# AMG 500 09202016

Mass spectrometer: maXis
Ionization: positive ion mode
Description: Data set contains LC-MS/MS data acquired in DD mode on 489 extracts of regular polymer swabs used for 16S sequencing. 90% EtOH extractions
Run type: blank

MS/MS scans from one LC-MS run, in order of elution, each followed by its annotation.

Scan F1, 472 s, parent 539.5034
abundant (above 50% of base peak): 265.254 [C18H33O+] | less abundant (15-50%): 125.095 [C8H13O+]; 153.128 [C10H17O+]; 171.137 [C10H19O2+]; 181.158 [C12H21O+]; 221.226 [C16H29+]; 239.238 [C16H31O+]; 247.241 [C18H31+]; 257.246 [C16H33O2+]; 282.282; 283.262 [C18H35O2+]; 299.304; 537.543 | low abundance (below 15%): 83.087; 109.100; 121.101 [C9H13+]; 135.117 [C10H15+]; 163.142; 199.193; 521.506; 536.427; 536.485
Annotation?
Composition C34H67O4+; not identified further.

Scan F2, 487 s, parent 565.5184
abundant (above 50% of base peak): 265.252 [C18H33O+] | less abundant (15-50%): 247.242 [C18H31+]; 266.255; 283.264 [C18H35O2+] | low abundance (below 15%): 81.071 [C6H9+]; 83.086 [C6H11+]; 93.070 [C7H9+]; 95.086 [C7H11+]; 109.101 [C8H13+]; 111.116 [C8H15+]; 121.101 [C9H13+]; 123.119; 135.116 [C10H15+]; 139.112 [C9H15O+]; 149.132 [C11H17+]; 157.121 [C9H17O2+]; 163.148 [C12H19+]; 181.156; 209.188; 213.182; 529.491; 547.510 [C36H67O3+ (loss of H2O)]
What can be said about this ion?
Composition C36H69O4+; not identified further.

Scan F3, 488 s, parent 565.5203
abundant (above 50% of base peak): 265.253 [C18H33O+] | less abundant (15-50%): 247.242 [C18H31+]; 283.262 [C18H35O2+] | low abundance (below 15%): 81.071 [C6H9+]; 83.086 [C6H11+]; 85.100 [C6H13+]; 95.086 [C7H11+]; 97.064; 97.101 [C7H13+]; 109.102 [C8H13+]; 111.119; 121.102 [C9H13+]; 135.116 [C10H15+]; 139.113 [C9H15O+]; 185.153 [C11H21O2+]; 195.172; 199.170 [C12H23O2+]; 209.189 [C14H25O+]; 266.255; 529.498 [C36H65O2+ (loss of 2 H2O)]; 530.505; 547.510 [C36H67O3+ (loss of H2O)]
Best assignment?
Composition C36H69O4+; not identified further. Likely class: Fatty Acyls.

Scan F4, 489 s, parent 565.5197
abundant (above 50% of base peak): 265.253 [C18H33O+] | less abundant (15-50%): 247.243 [C18H31+]; 283.264 [C18H35O2+] | low abundance (below 15%): 83.086 [C6H11+]; 85.101 [C6H13+]; 95.087; 97.100 [C7H13+]; 109.103; 111.118; 123.116 [C9H15+]; 125.096 [C8H13O+]; 135.116 [C10H15+]; 139.114; 149.135; 153.127 [C10H17O+]; 157.122 [C9H17O2+]; 163.149 [C12H19+]; 181.160 [C12H21O+]; 185.152 [C11H21O2+]; 209.192; 266.256; 529.498 [C36H65O2+ (loss of 2 H2O)]
Identity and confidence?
Composition C36H69O4+; not identified further. Likely class: Fatty Acyls.

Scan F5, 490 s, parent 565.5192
abundant (above 50% of base peak): 265.253 [C18H33O+] | less abundant (15-50%): 247.241 [C18H31+]; 266.256; 283.262 [C18H35O2+] | low abundance (below 15%): 83.087; 85.101 [C6H13+]; 95.084; 97.102; 109.103; 111.118 [C8H15+]; 121.101 [C9H13+]; 125.093; 135.117 [C10H15+]; 143.106 [C8H15O2+]; 153.128 [C10H17O+]; 157.121; 177.164 [C13H21+]; 185.155; 213.187; 284.265; 529.494 [C36H65O2+ (loss of 2 H2O)]; 547.505 [C36H67O3+ (loss of H2O)]
What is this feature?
Composition C36H69O4+; not identified further.

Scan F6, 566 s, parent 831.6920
abundant (above 50% of base peak): 283.263 [C18H35O2+]; 311.294 [C20H39O2+] | less abundant (15-50%): 284.267; 312.298 | low abundance (below 15%): 313.298
What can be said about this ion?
Composition C48H95O10+; not identified further. This ion alone may not settle the call.

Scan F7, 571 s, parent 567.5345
abundant (above 50% of base peak): 265.253 [C18H33O+]; 285.280 [C18H37O2+] | less abundant (15-50%): 99.083; 109.101 [C8H13+]; 135.114; 163.152; 177.166; 181.158 [C12H21O+]; 247.242 [C18H31+]; 283.262 [C18H35O2+]; 310.311; 327.332; 328.325; 531.522; 565.563 | low abundance (below 15%): 83.085 [C6H11+]; 85.102 [C6H13+]; 89.059; 97.100; 115.078; 167.143 [C11H19O+]; 209.189 [C14H25O+]
Which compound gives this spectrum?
Composition C36H71O4+; not identified further.
